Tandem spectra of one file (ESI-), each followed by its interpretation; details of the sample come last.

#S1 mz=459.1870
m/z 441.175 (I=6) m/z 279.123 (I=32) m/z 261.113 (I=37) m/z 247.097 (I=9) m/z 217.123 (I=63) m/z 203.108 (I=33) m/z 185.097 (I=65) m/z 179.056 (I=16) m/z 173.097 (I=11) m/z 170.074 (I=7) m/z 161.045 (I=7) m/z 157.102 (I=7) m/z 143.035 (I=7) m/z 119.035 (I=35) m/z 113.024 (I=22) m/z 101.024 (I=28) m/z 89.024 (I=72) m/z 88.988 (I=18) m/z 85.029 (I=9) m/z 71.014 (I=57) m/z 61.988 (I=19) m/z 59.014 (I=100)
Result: The ion is C21H31O11-. CE 27.5.
Peak assignments: 279.123 C15H19O5-; 217.123 C14H17O2-; 203.108 C13H15O2-; 185.097 C13H13O-; 179.056 C6H11O6-; 173.097 C12H13O-; 161.045 C6H9O5-; 157.102 C12H13-; 143.035 C6H7O4-; 119.035 C4H7O4-; 113.024 C5H5O3-; 101.024 C4H5O3-; 89.024 C3H5O3-; 88.988 C2HO4-; 85.029 C4H5O2-; 71.014 C3H3O2-; 59.014 C2H3O2-

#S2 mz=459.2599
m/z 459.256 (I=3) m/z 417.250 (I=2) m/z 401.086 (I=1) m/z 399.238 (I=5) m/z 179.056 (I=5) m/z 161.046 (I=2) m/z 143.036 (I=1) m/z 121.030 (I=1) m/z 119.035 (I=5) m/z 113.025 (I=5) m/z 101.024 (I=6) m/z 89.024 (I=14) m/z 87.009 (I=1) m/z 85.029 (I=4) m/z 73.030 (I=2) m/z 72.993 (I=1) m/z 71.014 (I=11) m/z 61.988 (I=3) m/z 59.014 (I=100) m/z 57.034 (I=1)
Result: The ion is C23H39O9-. CE 27.5.
Peak assignments: 459.256 precursor; 179.056 C6H11O6-; 119.035 C4H7O4-; 113.025 C5H5O3-; 101.024 C4H5O3-; 89.024 C3H5O3-; 85.029 C4H5O2-; 71.014 C3H3O2-; 59.014 C2H3O2-

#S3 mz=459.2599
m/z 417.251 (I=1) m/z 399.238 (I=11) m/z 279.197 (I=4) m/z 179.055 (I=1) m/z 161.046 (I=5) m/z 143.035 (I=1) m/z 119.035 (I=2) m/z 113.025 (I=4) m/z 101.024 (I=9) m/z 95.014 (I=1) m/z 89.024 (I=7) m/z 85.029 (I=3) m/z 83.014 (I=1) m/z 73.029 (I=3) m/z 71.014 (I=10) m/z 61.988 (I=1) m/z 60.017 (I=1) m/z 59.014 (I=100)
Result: The ion is C23H39O9-. CE 27.5.
Peak assignments: 279.197 C17H27O3-; 161.046 C6H9O5-; 113.025 C5H5O3-; 101.024 C4H5O3-; 89.024 C3H5O3-; 71.014 C3H3O2-; 59.014 C2H3O2-

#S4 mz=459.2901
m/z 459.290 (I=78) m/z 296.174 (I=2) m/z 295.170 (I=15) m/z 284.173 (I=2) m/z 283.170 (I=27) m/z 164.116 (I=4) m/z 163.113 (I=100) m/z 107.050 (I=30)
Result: Ion C31H39O3-, likely [M-H]- of C31H40O3; structure open. Likely class: Benzene and substituted derivatives. CE 27.5.
Structure candidates for C31H40O3 [M-H]-, most likely first: Cc1cc(Cc2cc(C)cc(C(C)(C)C)c2O)c(O)c(Cc2cc(C)cc(C(C)(C)C)c2O)c1: 48%; CCCCc1cc(C)cc(Cc2cc(C)cc(Cc3cc(C)cc(CCCC)c3O)c2O)c1O: 5%; other: 47%
Peak assignments: 459.290 precursor; 283.170 C19H23O2-; 163.113 C11H15O-; 107.050 C7H7O-

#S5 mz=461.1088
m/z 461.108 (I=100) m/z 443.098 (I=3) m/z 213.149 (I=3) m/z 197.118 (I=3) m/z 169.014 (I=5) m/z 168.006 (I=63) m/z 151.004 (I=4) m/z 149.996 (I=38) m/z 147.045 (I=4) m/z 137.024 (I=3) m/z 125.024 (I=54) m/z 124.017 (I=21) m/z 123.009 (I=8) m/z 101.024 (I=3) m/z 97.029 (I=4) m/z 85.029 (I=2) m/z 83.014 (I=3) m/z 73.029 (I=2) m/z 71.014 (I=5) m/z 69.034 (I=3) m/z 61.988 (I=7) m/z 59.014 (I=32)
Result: The ion is C22H21O11-. CE 27.5.
Peak assignments: 461.108 precursor; 169.014 C7H5O5-; 168.006 C7H4O5-•; 147.045 C9H7O2-; 137.024 C7H5O3-; 125.024 C6H5O3-; 124.017 C6H4O3-•; 101.024 C4H5O3-; 97.029 C5H5O2-; 83.014 C4H3O2-; 71.014 C3H3O2-; 69.034 C4H5O-; 59.014 C2H3O2-

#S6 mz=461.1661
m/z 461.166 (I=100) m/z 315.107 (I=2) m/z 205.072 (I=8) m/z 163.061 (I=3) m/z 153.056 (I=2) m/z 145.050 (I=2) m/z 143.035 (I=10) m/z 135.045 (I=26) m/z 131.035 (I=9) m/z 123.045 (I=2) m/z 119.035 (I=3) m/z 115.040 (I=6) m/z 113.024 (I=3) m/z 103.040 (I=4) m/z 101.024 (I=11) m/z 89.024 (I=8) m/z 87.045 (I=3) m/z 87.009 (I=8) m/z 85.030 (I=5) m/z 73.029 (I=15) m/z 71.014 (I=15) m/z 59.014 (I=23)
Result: [M-H]-, C20H30O12, CC1OC(OCC2OC(OCCc3ccc(O)c(O)c3)C(O)C(O)C2O)C(O)C(O)C1O, Forsythoside E [level 2] Stereochemistry is not determined. Class: Organooxygen compounds. CE 27.5.
Peak assignments: 461.166 precursor; 205.072 C8H13O6-; 163.061 C6H11O5-; 153.056 C8H9O3-; 145.050 C6H9O4-; 143.035 C6H7O4-; 135.045 C8H7O2-; 131.035 C5H7O4-; 123.045 C7H7O2-; 119.035 C4H7O4-; 115.040 C5H7O3-; 113.024 C5H5O3-; 103.040 C4H7O3-; 101.024 C4H5O3-; 89.024 C3H5O3-; 87.045 C4H7O2-; 87.009 C3H3O3-; 85.030 C4H5O2-; 73.029 C3H5O2-; 71.014 C3H3O2-; 59.014 C2H3O2-

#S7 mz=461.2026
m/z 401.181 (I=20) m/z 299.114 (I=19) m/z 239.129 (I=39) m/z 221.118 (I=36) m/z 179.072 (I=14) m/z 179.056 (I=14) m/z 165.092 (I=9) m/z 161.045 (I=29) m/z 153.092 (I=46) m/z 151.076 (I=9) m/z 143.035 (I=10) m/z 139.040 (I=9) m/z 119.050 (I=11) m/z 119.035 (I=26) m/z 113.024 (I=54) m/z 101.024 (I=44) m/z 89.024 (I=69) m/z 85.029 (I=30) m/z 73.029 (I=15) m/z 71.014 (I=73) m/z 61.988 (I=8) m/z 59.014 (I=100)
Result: The ion is C21H33O11-. CE 27.5.
Peak assignments: 299.114 C14H19O7-; 239.129 C13H19O4-; 221.118 C13H17O3-; 179.072 C10H11O3-; 179.056 C6H11O6-; 165.092 C10H13O2-; 161.045 C6H9O5-; 153.092 C9H13O2-; 151.076 C9H11O2-; 143.035 C6H7O4-; 139.040 C7H7O3-; 119.050 C8H7O-; 119.035 C4H7O4-; 113.024 C5H5O3-; 101.024 C4H5O3-; 89.024 C3H5O3-; 85.029 C4H5O2-; 73.029 C3H5O2-; 71.014 C3H3O2-; 59.014 C2H3O2-

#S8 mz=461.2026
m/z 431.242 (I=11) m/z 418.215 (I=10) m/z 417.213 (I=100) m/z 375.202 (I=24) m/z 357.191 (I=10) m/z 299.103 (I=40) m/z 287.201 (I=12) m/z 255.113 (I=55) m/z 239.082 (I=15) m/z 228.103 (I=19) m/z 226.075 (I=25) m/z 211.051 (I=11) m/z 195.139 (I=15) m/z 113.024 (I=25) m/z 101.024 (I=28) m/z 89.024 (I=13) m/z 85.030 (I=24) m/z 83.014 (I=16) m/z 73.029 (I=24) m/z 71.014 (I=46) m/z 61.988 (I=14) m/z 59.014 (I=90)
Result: The ion is C21H33O11-. CE 27.5.
Peak assignments: 417.213 C20H33O9- (loss of CO2); 195.139 C12H19O2-; 113.024 C5H5O3-; 101.024 C4H5O3-; 89.024 C3H5O3-; 85.030 C4H5O2-; 83.014 C4H3O2-; 73.029 C3H5O2-; 71.014 C3H3O2-; 59.014 C2H3O2-

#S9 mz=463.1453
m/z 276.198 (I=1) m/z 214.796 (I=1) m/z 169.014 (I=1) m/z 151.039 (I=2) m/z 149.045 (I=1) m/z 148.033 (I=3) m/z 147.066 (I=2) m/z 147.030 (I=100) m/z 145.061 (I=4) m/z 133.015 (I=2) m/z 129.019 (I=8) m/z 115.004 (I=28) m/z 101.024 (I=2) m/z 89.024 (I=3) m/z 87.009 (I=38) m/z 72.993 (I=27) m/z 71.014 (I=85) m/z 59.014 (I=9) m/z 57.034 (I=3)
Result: Formula only (level 4): ion C19H27O13-; adduct uncertain. CE 27.5.
Peak assignments: 147.030 C5H7O5-; 129.019 C5H5O4-; 115.004 C4H3O4-; 87.009 C3H3O3-; 72.993 C2HO3-; 71.014 C3H3O2-; 59.014 C2H3O2-

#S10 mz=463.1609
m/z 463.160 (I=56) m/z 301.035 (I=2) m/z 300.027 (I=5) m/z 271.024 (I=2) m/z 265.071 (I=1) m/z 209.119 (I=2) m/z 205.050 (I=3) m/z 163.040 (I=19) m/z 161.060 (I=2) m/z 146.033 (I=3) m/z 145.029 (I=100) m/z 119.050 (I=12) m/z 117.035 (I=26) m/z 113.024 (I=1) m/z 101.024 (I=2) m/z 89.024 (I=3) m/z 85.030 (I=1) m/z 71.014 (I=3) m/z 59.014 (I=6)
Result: Ion C23H27O10-, likely [M-H]- of C23H28O10; structure open. CE 27.5.
Structure candidates for C23H28O10 [M-H]-, most likely first: O=C1C=CC(C(O)CCOC2OC(COC(=O)C=Cc3ccc(O)cc3)C(O)C(O)C2O)C1: 16%; O=C1C=CC(O)(CCOC2OC(COC(=O)C=Cc3ccc(O)cc3)C(O)C(O)C2O)CC1 (in silico): 7%; O=C(C=Cc1ccc(O)cc1)OCC1OC(OC2OC=CC3C(O)CCC23)C(O)C(O)C1O (in silico): 3%; other: 74%
Peak assignments: 463.160 precursor; 163.040 C9H7O3-; 145.029 C9H5O2-; 119.050 C8H7O-; 117.035 C8H5O-; 59.014 C2H3O2-

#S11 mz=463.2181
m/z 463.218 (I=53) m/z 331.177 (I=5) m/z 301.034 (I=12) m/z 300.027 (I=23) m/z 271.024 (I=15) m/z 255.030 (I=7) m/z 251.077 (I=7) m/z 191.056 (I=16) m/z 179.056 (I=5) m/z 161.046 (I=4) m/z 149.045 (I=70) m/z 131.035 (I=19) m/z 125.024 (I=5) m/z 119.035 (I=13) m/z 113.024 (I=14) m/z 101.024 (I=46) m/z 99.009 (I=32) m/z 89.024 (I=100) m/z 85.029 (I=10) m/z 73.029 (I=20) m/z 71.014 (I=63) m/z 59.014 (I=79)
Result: Ion C21H35O11-, likely [M-H]- of C21H36O11; structure open. Likely class: Prenol lipids. CE 27.5.
Peak assignments: 463.218 precursor; 331.177 C16H27O7-; 251.077 C9H15O8-; 191.056 C7H11O6-; 179.056 C6H11O6-; 161.046 C6H9O5-; 149.045 C5H9O5-; 131.035 C5H7O4-; 125.024 C6H5O3-; 119.035 C4H7O4-; 113.024 C5H5O3-; 101.024 C4H5O3-; 99.009 C4H3O3-; 89.024 C3H5O3-; 85.029 C4H5O2-; 73.029 C3H5O2-; 71.014 C3H3O2-; 59.014 C2H3O2-

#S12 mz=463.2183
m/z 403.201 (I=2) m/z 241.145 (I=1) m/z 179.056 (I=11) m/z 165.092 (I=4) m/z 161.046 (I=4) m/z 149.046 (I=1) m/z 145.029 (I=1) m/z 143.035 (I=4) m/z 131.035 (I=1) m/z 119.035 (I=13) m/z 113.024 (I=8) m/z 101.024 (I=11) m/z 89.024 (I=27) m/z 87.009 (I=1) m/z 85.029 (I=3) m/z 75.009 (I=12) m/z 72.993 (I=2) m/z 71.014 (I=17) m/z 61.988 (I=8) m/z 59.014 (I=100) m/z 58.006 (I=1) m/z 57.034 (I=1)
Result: The ion is C21H35O11-. Likely class: Prenol lipids. CE 27.5.
Peak assignments: 179.056 C6H11O6-; 165.092 C10H13O2-; 161.046 C6H9O5-; 119.035 C4H7O4-; 113.024 C5H5O3-; 101.024 C4H5O3-; 89.024 C3H5O3-; 75.009 C2H3O3-; 71.014 C3H3O2-; 59.014 C2H3O2-

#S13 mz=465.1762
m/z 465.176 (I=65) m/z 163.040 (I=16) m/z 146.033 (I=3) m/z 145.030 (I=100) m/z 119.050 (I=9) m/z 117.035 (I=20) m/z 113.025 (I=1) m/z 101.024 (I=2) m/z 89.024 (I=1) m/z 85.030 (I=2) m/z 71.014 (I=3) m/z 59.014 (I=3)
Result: Ion C23H29O10-, likely [M-H]- of C23H30O10; structure open. CE 27.5.
Peak assignments: 465.176 precursor; 163.040 C9H7O3-; 145.030 C9H5O2-; 119.050 C8H7O-; 117.035 C8H5O-

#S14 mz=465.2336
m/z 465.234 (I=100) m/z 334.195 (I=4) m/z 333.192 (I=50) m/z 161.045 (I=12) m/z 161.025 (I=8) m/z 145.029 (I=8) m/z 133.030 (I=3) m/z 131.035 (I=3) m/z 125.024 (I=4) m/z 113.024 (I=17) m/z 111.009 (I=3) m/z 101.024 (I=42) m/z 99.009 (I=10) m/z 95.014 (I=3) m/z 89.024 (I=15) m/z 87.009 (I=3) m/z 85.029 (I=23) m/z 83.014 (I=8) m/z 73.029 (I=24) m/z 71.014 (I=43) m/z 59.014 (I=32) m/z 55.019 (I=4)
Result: Level 3: related to the [M-H]- ion of 1-Octen-3-yl primeveroside, C=CC(CCCCC)OC1OC(COC2OCC(O)C(O)C2O)C(O)C(O)C1O, with +C2H4O (+44.0262 Da). So [M-H]- of C21H38O11. CE 27.5.
Peak assignments: 465.234 precursor; 333.192 C16H29O7-; 161.045 C6H9O5-; 131.035 C5H7O4-; 125.024 C6H5O3-; 113.024 C5H5O3-; 111.009 C5H3O3-; 101.024 C4H5O3-; 99.009 C4H3O3-; 95.014 C5H3O2-; 89.024 C3H5O3-; 87.009 C3H3O3-; 85.029 C4H5O2-; 83.014 C4H3O2-; 73.029 C3H5O2-; 71.014 C3H3O2-; 59.014 C2H3O2-

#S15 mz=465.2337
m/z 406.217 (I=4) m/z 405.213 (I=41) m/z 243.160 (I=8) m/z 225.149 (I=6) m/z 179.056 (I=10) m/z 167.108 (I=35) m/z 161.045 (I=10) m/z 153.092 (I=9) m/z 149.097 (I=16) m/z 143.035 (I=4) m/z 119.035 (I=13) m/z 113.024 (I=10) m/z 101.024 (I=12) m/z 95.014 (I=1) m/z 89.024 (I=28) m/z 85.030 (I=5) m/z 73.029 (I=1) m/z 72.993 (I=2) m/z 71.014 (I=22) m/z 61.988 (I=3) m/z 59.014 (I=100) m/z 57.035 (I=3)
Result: Level 3: related to the [M+HCOO]- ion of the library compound, CC(O)C=CC1(O)C(C)C(OC2OC(CO)C(O)C(O)C2O)C(O)CC1(C)C, with +CH2 (+14.0157 Da). So [M+HCOO]- of C20H36O9. Treat the relationship as a lead only. CE 27.5.
Peak assignments: 405.213 C19H33O9- (loss of C2H4O2); 179.056 C6H11O6-; 161.045 C6H9O5-; 143.035 C6H7O4-; 119.035 C4H7O4-; 113.024 C5H5O3-; 101.024 C4H5O3-; 89.024 C3H5O3-; 85.030 C4H5O2-; 73.029 C3H5O2-; 71.014 C3H3O2-; 59.014 C2H3O2-

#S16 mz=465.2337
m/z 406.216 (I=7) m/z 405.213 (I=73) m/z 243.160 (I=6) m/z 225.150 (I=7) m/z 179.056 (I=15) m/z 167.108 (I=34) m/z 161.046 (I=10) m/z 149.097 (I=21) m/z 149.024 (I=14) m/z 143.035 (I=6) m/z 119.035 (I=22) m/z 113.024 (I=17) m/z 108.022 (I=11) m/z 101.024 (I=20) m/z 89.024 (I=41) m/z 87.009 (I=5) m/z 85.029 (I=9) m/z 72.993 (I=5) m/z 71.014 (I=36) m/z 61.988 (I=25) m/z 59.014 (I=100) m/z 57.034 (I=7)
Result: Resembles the [M+HCOO]- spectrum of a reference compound (CC(O)C=CC1(O)C(C)C(OC2OC(CO)C(O)C(O)C2O)C(O)CC1(C)C, m/z 451.2185); the precursor differs by +CH2. So [M+HCOO]- of C20H36O9. The link is tentative. CE 27.5.
Peak assignments: 405.213 C19H33O9- (loss of C2H4O2); 179.056 C6H11O6-; 161.046 C6H9O5-; 143.035 C6H7O4-; 119.035 C4H7O4-; 113.024 C5H5O3-; 101.024 C4H5O3-; 89.024 C3H5O3-; 85.029 C4H5O2-; 71.014 C3H3O2-; 59.014 C2H3O2-

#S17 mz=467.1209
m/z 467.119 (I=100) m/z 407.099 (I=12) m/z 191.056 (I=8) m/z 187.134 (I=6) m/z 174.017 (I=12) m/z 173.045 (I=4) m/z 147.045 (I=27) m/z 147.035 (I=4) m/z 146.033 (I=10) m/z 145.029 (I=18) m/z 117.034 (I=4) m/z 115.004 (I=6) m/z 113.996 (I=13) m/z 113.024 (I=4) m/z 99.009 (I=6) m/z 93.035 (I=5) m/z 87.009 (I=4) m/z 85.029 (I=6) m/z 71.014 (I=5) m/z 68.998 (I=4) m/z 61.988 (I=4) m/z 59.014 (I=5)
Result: The ion is C21H23O12-. CE 27.5.
Peak assignments: 467.119 precursor; 407.099 C19H19O10- (loss of C2H4O2); 191.056 C7H11O6-; 174.017 C6H6O6-•; 173.045 C7H9O5-; 147.045 C9H7O2-; 145.029 C9H5O2-; 117.034 C8H5O-; 115.004 C4H3O4-; 113.996 C4H2O4-•; 113.024 C5H5O3-; 99.009 C4H3O3-; 93.035 C6H5O-; 87.009 C3H3O3-; 85.029 C4H5O2-; 71.014 C3H3O2-; 68.998 C3HO2-; 59.014 C2H3O2-

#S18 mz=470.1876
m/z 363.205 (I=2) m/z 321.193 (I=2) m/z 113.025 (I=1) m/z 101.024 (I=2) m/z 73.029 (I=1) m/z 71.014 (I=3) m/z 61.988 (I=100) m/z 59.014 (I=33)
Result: Level 4: C18H32NO13-. CE 27.5.
Peak assignments: 59.014 C2H3O2-

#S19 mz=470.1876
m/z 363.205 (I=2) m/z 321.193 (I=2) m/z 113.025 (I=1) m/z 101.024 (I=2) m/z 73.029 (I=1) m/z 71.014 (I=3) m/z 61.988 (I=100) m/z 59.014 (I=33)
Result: Precursor ion composition C18H32NO13-; no structure assigned. CE 27.5.
Peak assignments: 59.014 C2H3O2-

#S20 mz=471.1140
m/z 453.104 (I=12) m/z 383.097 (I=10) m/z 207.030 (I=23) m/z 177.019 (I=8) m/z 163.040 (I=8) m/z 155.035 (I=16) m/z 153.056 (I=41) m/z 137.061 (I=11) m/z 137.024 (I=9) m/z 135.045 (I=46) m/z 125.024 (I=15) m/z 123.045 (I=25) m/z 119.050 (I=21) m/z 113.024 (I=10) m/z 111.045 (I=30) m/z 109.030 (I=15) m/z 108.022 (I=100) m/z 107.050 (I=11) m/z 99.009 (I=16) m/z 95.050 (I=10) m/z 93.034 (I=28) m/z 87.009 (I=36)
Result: Ion C20H23O13-; neutral C20H24O13, RDBE 9; structure open. CE 27.5.
Peak assignments: 453.104 C20H21O12- (loss of H2O); 207.030 C10H7O5-; 177.019 C9H5O4-; 163.040 C9H7O3-; 155.035 C7H7O4-; 153.056 C8H9O3-; 137.061 C8H9O2-; 137.024 C7H5O3-; 135.045 C8H7O2-; 125.024 C6H5O3-; 123.045 C7H7O2-; 119.050 C8H7O-; 113.024 C5H5O3-; 111.045 C6H7O2-; 109.030 C6H5O2-; 108.022 C6H4O2-•; 107.050 C7H7O-; 99.009 C4H3O3-; 95.050 C6H7O-; 93.034 C6H5O-; 87.009 C3H3O3-

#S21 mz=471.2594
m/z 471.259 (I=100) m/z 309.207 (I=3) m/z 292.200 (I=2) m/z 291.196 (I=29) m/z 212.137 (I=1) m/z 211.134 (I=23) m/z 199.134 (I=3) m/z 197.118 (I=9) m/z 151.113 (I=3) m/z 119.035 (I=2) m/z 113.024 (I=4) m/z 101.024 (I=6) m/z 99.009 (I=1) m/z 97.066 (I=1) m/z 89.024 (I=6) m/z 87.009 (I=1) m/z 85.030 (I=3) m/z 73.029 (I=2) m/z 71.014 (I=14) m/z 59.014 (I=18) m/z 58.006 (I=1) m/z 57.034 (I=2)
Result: Ion C24H39O9-, likely [M-H]- of C24H40O9; structure open. CE 27.5.
Peak assignments: 471.259 precursor; 309.207 C18H29O4-; 291.196 C18H27O3-; 211.134 C12H19O3-; 199.134 C11H19O3-; 197.118 C11H17O3-; 151.113 C10H15O-; 119.035 C4H7O4-; 113.024 C5H5O3-; 101.024 C4H5O3-; 99.009 C4H3O3-; 89.024 C3H5O3-; 85.030 C4H5O2-; 73.029 C3H5O2-; 71.014 C3H3O2-; 59.014 C2H3O2-; 57.034 C3H5O-

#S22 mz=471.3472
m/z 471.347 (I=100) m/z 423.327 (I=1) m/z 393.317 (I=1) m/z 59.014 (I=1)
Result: The ion is C30H47O4-. CE 27.5.
Peak assignments: 471.347 precursor; 423.327 C29H43O2- (loss of CH4O2); 393.317 C28H41O- (loss of C2H6O3); 59.014 C2H3O2-

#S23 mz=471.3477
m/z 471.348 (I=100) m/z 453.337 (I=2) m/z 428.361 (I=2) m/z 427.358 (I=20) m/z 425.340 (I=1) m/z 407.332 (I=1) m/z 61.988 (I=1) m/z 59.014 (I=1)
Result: The ion is C30H47O4-. CE 27.5.
Peak assignments: 471.348 precursor; 453.337 C30H45O3- (loss of H2O); 427.358 C29H47O2- (loss of CO2); 407.332 C29H43O- (loss of CH2O2 + H2O)

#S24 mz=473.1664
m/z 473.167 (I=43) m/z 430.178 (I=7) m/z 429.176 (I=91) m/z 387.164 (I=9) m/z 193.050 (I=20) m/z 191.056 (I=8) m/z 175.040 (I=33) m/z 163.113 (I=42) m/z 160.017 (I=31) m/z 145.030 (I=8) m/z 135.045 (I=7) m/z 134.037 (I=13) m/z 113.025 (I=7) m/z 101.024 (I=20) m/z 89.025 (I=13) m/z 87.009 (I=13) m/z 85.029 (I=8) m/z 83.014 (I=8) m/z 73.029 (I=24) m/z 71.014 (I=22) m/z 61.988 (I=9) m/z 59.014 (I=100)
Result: Ion C21H29O12-, likely [M-H]- of C21H30O12; structure open. CE 27.5.
Peak assignments: 473.167 precursor; 193.050 C10H9O4-; 191.056 C7H11O6-; 175.040 C10H7O3-; 163.113 C11H15O-; 145.030 C9H5O2-; 135.045 C8H7O2-; 134.037 C8H6O2-•; 113.025 C5H5O3-; 101.024 C4H5O3-; 89.025 C3H5O3-; 87.009 C3H3O3-; 85.029 C4H5O2-; 83.014 C4H3O2-; 73.029 C3H5O2-; 71.014 C3H3O2-; 59.014 C2H3O2-

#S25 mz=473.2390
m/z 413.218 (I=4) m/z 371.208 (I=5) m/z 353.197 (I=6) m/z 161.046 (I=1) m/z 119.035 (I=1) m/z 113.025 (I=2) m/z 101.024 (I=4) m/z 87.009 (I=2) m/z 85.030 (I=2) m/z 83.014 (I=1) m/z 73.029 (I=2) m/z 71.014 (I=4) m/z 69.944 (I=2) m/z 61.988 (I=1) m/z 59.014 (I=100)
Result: Best ion formula, uncertain: C23H37O10-. CE 27.5.
Peak assignments: 413.218 C21H33O8- (loss of C2H4O2); 371.208 C19H31O7-; 353.197 C19H29O6-; 71.014 C3H3O2-; 59.014 C2H3O2-

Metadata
Study organism: Forsythia viridissima
Acquired on: Q Exactive
Project: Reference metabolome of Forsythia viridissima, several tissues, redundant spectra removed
